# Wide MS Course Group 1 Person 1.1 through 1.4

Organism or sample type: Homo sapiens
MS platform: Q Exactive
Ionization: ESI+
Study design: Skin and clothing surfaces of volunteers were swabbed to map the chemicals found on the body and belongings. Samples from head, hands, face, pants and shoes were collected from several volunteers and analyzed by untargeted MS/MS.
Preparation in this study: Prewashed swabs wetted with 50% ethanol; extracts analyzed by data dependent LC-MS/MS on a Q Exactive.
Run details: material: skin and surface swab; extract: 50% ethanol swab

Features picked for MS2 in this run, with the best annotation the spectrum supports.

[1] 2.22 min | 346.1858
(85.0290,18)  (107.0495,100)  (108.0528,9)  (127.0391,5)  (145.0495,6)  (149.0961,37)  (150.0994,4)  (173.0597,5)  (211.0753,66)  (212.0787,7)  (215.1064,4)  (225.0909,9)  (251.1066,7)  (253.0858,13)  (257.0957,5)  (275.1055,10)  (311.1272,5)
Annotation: C16H28NO7+; most likely C16H24O7 as [M+NH4]+. No structure assigned. Confidence 0.99.
Peaks: 85.0290 = C4H5O2+ | 107.0495 = C7H7O+ | 127.0391 = C6H7O3+ | 145.0495 = C6H9O4+ | 149.0961 = C10H13O+ | 173.0597 = C11H9O2+ | 215.1064 = C14H15O2+
Chance of each structure for C16H24O7 [M+NH4]+: 46% Rhododendrin, CC(CCc1ccc(O)cc1)OC1OC(CO)C(O)C(O)C1O | 17% CC(O)CCc1ccc(OC2OC(CO)C(O)C(O)C2O)cc1 | 37% none of these

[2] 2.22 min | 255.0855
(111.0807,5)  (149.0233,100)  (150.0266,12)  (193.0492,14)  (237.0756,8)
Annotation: C12H15O6+; most likely C12H14O6 as [M+H]+. No structure assigned. Likely class: Benzene and substituted derivatives. Confidence 0.98.
Peaks: 111.0807 = C7H11O+ | 149.0233 = C8H5O3+ | 193.0492 = C10H9O4+ (C2H6O2 lost) | 237.0756 = C12H13O5+ (H2O lost)
Chance of each structure for C12H14O6 [M+H]+: 36% Bis(2-Hydroxyethyl) terephthalate, O=C(OCCO)c1ccc(C(=O)OCCO)cc1 | 64% none of these

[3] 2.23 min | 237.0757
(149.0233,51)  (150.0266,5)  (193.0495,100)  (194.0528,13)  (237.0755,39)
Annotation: The ion is C12H13O5+. Confidence 0.99.
Peaks: 149.0233 = C8H5O3+ (C4H8O2 lost) | 193.0495 = C10H9O4+ (C2H4O lost) | 237.0755 = C12H13O5+ precursor

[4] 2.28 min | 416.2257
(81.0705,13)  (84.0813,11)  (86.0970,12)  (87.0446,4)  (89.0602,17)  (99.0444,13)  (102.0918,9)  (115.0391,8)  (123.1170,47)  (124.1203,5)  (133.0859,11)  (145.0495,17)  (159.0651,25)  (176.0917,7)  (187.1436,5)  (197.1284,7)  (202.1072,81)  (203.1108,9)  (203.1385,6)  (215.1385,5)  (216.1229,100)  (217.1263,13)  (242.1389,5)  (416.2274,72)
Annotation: C20H34NO8+; most likely C20H33NO8 as [M+H]+. No structure assigned. Confidence 0.95.
Peaks: 81.0705 = C6H9+ | 84.0813 = C5H10N+ | 86.0970 = C5H12N+ | 87.0446 = C4H7O2+ | 89.0602 = C4H9O2+ | 99.0444 = C5H7O2+ | 102.0918 = C5H12NO+ | 115.0391 = C5H7O3+ | 123.1170 = C9H15+ | 133.0859 = C6H13O3+ | 145.0495 = C6H9O4+ | 159.0651 = C7H11O4+ | 176.0917 = C7H14NO4+ | 202.1072 = C9H16NO4+ | 216.1229 = C10H18NO4+ | 242.1389 = C12H20NO4+ | 416.2274 = C20H34NO8+ precursor

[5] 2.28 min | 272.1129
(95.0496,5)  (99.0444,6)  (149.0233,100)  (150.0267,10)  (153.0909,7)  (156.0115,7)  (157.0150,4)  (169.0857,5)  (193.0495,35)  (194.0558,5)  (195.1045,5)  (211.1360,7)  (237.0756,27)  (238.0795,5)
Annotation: C12H18NO6+; most likely C12H14O6 as [M+NH4]+. No structure assigned. Likely class: Benzene and substituted derivatives. Confidence 0.96.
Peaks: 95.0496 = C6H7O+ | 99.0444 = C5H7O2+ | 149.0233 = C8H5O3+ | 153.0909 = C9H13O2+ | 169.0857 = C9H13O3+ | 193.0495 = C10H9O4+ (C2H9NO2 lost) | 237.0756 = C12H13O5+ (H2O + NH3 lost)
Chance of each structure for C12H14O6 [M+NH4]+: 21% Bis(2-Hydroxyethyl) terephthalate, O=C(OCCO)c1ccc(C(=O)OCCO)cc1 | 79% none of these

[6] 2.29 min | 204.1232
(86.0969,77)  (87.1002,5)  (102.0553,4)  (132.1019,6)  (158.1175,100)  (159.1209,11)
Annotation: The ion is C9H18NO4+. Likely class: Carboxylic acids and derivatives. Confidence 1.00.
Peaks: 86.0969 = C5H12N+ | 102.0553 = C4H8NO2+ | 132.1019 = C6H14NO2+ (C3H4O2 lost) | 158.1175 = C8H16NO2+ (CH2O2 lost)

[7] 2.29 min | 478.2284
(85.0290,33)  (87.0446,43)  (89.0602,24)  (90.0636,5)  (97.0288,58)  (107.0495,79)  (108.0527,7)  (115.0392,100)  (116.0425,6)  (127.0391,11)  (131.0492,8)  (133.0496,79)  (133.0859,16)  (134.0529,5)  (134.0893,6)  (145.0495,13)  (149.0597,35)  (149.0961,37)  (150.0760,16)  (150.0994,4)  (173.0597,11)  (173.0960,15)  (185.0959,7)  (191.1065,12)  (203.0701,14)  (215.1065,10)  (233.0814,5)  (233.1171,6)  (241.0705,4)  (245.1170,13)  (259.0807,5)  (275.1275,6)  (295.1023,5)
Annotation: [M+NH4]+ of C21H32O11; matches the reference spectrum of CC(CCc1ccc(O)cc1)OC1OC(COC2OCC(O)(CO)C2O)C(O)C(O)C1O. Stereochemistry is not determined. Belongs to Lipids and lipid-like molecules / Fatty Acyls.
Peaks: 85.0290 = C4H5O2+ | 87.0446 = C4H7O2+ | 97.0288 = C5H5O2+ | 107.0495 = C7H7O+ | 115.0392 = C5H7O3+ | 127.0391 = C6H7O3+ | 131.0492 = C9H7O+ | 133.0496 = C5H9O4+ | 145.0495 = C6H9O4+ | 149.0597 = C9H9O2+ | 149.0961 = C10H13O+ | 150.0760 = C5H12NO4+ | 173.0597 = C11H9O2+ | 173.0960 = C12H13O+ | 185.0959 = C13H13O+ | 191.1065 = C12H15O2+ | 203.0701 = C12H11O3+ | 215.1065 = C14H15O2+ | 233.0814 = C13H13O4+ | 233.1171 = C14H17O3+ | 241.0705 = C11H13O6+ | 245.1170 = C15H17O3+ | 259.0807 = C11H15O7+ | 295.1023 = C11H19O9+

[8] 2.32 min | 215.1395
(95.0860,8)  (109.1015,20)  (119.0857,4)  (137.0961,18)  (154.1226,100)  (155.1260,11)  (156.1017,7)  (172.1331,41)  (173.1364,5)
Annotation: C10H19N2O3+; most likely C10H18N2O3 as [M+H]+. No structure assigned. Confidence 0.95.
Peaks: 95.0860 = C7H11+ | 109.1015 = C8H13+ | 119.0857 = C9H11+ (CH8N2O3 lost) | 137.0961 = C9H13O+ (CH6N2O2 lost) | 154.1226 = C9H16NO+ (CH3NO2 lost) | 156.1017 = C8H14NO2+ (C2H5NO lost) | 172.1331 = C9H18NO2+ (HNCO lost)
Chance of each structure for C10H18N2O3 [M+H]+: 39% Dethiobiotin, CC1NC(=O)NC1CCCCCC(=O)O | 4% 2-[1-[(carbamoylamino)methyl]cyclohexyl]acetic acid, NC(=O)NCC1(CC(=O)O)CCCCC1 | 57% none of these

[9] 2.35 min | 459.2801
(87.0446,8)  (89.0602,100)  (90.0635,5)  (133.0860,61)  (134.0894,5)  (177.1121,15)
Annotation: [M+H]+ of C20H42O11. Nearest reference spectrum decaethylene glycol, OCCOCCOCCOCCOCCOCCOCCOCCOCCOCCO; the fit is partial, so an isomer is as likely. Compound class: Organic oxygen compounds > Organooxygen compounds.
Peaks: 87.0446 = C4H7O2+ | 89.0602 = C4H9O2+ | 133.0860 = C6H13O3+ | 177.1121 = C8H17O4+

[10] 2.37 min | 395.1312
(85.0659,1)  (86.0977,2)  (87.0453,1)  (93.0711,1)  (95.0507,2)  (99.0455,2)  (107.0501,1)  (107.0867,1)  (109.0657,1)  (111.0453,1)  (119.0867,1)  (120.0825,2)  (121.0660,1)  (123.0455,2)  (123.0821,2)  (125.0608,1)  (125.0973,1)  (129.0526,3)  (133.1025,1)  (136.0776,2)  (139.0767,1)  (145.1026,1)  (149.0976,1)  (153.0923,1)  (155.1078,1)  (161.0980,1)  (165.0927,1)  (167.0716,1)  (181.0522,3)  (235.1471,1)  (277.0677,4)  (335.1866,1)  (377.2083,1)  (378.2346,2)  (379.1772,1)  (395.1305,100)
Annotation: No confident match or formula.

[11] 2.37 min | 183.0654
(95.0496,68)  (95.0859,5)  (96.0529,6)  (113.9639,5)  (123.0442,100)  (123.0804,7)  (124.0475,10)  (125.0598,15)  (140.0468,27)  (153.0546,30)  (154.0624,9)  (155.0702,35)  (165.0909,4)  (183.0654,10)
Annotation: C9H11O4+; most likely C9H10O4 as [M+H]+. No structure assigned. Confidence 0.98.
Peaks: 95.0496 = C6H7O+ (C3H4O3 lost) | 95.0859 = C7H11+ (C2O4 lost) | 123.0442 = C7H7O2+ (C2H4O2 lost) | 125.0598 = C7H9O2+ (C2H2O2 lost) | 140.0468 = C7H8O3+• | 153.0546 = C8H9O3+ (CH2O lost) | 155.0702 = C8H11O3+ (CO lost) | 183.0654 = C9H11O4+ precursor
Chance of each structure for C9H10O4 [M+H]+: 29% Syringaldehyde, COc1cc(C=O)cc(OC)c1O | 3% 5-hydroxy-2,4-dimethoxybenzaldehyde, COc1cc(OC)c(C=O)cc1O | 3% 4-hydroxy-2,5-dimethoxybenzaldehyde, COc1cc(C=O)c(OC)cc1O | 65% none of these

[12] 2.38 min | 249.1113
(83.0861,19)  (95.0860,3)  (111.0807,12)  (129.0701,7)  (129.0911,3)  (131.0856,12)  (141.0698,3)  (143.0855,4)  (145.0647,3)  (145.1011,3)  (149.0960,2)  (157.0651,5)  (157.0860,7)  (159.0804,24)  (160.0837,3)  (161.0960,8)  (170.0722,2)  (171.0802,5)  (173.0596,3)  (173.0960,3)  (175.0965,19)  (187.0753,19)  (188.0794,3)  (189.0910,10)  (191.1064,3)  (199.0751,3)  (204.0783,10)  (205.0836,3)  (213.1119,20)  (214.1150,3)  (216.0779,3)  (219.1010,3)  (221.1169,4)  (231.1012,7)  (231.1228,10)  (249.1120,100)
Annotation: The ion is C14H17O4+. Confidence 1.00.
Peaks: 83.0861 = C6H11+ | 95.0860 = C7H11+ | 111.0807 = C7H11O+ | 129.0701 = C10H9+ | 129.0911 = C7H13O2+ | 131.0856 = C10H11+ | 141.0698 = C11H9+ | 143.0855 = C11H11+ | 145.0647 = C10H9O+ | 145.1011 = C11H13+ | 149.0960 = C10H13O+ | 157.0651 = C11H9O+ (C3H8O3 lost) | 157.0860 = C8H13O3+ (C6H4O lost) | 159.0804 = C11H11O+ (C3H6O3 lost) | 161.0960 = C11H13O+ (C3H4O3 lost) | 170.0722 = C12H10O+• | 171.0802 = C12H11O+ (C2H6O3 lost) | 173.0596 = C11H9O2+ (C3H8O2 lost) | 173.0960 = C12H13O+ (C2H4O3 lost) | 187.0753 = C12H11O2+ (C2H6O2 lost) | 189.0910 = C12H13O2+ (C2H4O2 lost) | 191.1064 = C12H15O2+ (C2H2O2 lost) | 199.0751 = C13H11O2+ (CH6O2 lost) | 204.0783 = C12H12O3+• | 216.0779 = C13H12O3+• | 219.1010 = C13H15O3+ (CH2O lost) | 221.1169 = C13H17O3+ (CO lost) | 231.1012 = C14H15O3+ (H2O lost) | 249.1120 = C14H17O4+ precursor

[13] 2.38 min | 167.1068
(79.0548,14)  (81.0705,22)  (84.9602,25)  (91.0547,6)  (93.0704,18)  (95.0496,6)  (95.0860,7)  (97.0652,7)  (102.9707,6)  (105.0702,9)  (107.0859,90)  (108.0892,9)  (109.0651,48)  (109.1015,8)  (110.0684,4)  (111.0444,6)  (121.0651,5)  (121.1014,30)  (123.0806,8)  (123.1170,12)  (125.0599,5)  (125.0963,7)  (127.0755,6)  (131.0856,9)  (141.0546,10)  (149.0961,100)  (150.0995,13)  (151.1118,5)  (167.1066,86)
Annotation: The ion is C10H15O2+. Confidence 1.00.
Peaks: 79.0548 = C6H7+ (C4H8O2 lost) | 81.0705 = C6H9+ (C4H6O2 lost) | 91.0547 = C7H7+ (C3H8O2 lost) | 93.0704 = C7H9+ (C3H6O2 lost) | 95.0496 = C6H7O+ (C4H8O lost) | 95.0860 = C7H11+ (C3H4O2 lost) | 97.0652 = C6H9O+ (C4H6O lost) | 105.0702 = C8H9+ (C2H6O2 lost) | 107.0859 = C8H11+ (C2H4O2 lost) | 109.0651 = C7H9O+ (C3H6O lost) | 109.1015 = C8H13+ (C2H2O2 lost) | 111.0444 = C6H7O2+ (C4H8 lost) | 121.0651 = C8H9O+ (C2H6O lost) | 121.1014 = C9H13+ (CH2O2 lost) | 123.0806 = C8H11O+ (C2H4O lost) | 123.1170 = C9H15+ (CO2 lost) | 125.0599 = C7H9O2+ (C3H6 lost) | 125.0963 = C8H13O+ (C2H2O lost) | 127.0755 = C7H11O2+ (C3H4 lost) | 131.0856 = C10H11+ (2 H2O lost) | 149.0961 = C10H13O+ (H2O lost) | 167.1066 = C10H15O2+ precursor

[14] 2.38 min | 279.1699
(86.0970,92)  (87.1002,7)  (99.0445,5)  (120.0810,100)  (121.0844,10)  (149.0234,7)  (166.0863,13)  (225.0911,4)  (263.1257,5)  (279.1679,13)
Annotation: Formula C15H22N2O3, ion [M+H]+. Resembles H-Leu-Phe-OH (O=C(O)C(Cc1ccccc1)NC(=O)C(N)CC(C)C) but not peak for peak; possibly an isomer. The spectrum does not separate it from H-Phe-Leu-OH (CC(C)CC(NC(=O)C(N)Cc1ccccc1)C(=O)O). (Carboxylic acids and derivatives).
Peaks: 86.0970 = C5H12N+ | 120.0810 = C8H10N+ | 166.0863 = C9H12NO2+ | 279.1679 = C15H23N2O3+ precursor

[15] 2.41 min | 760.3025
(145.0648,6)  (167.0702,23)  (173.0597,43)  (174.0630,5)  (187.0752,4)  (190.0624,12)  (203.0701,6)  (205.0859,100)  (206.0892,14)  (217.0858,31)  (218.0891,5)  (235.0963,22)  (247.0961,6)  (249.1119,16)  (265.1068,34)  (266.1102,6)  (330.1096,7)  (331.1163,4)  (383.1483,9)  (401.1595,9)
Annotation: Eleutheroside E, C34H46O18, [M+NH4]+, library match (level 2). SMILES COc1cc(C2OCC3C(c4cc(OC)c(OC5OC(CO)C(O)C(O)C5O)c(OC)c4)OCC23)cc(OC)c1OC1OC(CO)C(O)C(O)C1O Stereochemistry is not determined. Class: Lignan glycosides.
Peaks: 145.0648 = C10H9O+ | 167.0702 = C9H11O3+ | 173.0597 = C11H9O2+ | 187.0752 = C12H11O2+ | 190.0624 = C11H10O3+• | 203.0701 = C12H11O3+ | 205.0859 = C12H13O3+ | 217.0858 = C13H13O3+ | 235.0963 = C13H15O4+ | 247.0961 = C14H15O4+ | 265.1068 = C14H17O5+ | 383.1483 = C22H23O6+ | 401.1595 = C22H25O7+

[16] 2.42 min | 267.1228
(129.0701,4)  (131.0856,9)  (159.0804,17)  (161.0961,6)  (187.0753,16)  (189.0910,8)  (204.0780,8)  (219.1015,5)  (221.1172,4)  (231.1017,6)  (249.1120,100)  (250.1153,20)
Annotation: C14H19O5+; most likely C14H18O5 as [M+H]+. No structure assigned. Confidence 0.95.
Peaks: 129.0701 = C10H9+ | 131.0856 = C10H11+ | 159.0804 = C11H11O+ | 161.0961 = C11H13O+ | 187.0753 = C12H11O2+ (C2H8O3 lost) | 189.0910 = C12H13O2+ (C2H6O3 lost) | 219.1015 = C13H15O3+ (CH4O2 lost) | 221.1172 = C13H17O3+ (CH2O2 lost) | 231.1017 = C14H15O3+ (2 H2O lost) | 249.1120 = C14H17O4+ (H2O lost)

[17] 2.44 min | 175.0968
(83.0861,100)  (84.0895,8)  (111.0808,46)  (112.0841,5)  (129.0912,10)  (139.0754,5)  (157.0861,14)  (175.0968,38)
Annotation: Formula C8H14O4, ion [M+H]+. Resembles Suberic acid (O=C(O)CCCCCCC(=O)O) but not peak for peak; possibly an isomer. Lipid shorthand: FA 8:1;O2. Possibly an in-source product of 12.
Peaks: 83.0861 = C6H11+ (C2H4O4 lost) | 111.0808 = C7H11O+ (CH2O2 + H2O lost) | 129.0912 = C7H13O2+ (CH2O2 lost) | 139.0754 = C8H11O2+ (2 H2O lost) | 157.0861 = C8H13O3+ (H2O lost) | 175.0968 = C8H15O4+ precursor

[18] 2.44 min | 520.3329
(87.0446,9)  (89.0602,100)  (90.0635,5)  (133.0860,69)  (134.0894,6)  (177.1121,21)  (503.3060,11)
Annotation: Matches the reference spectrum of undecaethylene glycol. Formula C22H46O12, ion [M+NH4]+, structure C(COCCO)OCCOCCOCCOCCOCCOCCOCCOCCOCCO.
Peaks: 87.0446 = C4H7O2+ | 89.0602 = C4H9O2+ | 133.0860 = C6H13O3+ | 177.1121 = C8H17O4+ | 503.3060 = C22H47O12+ (NH3 lost)
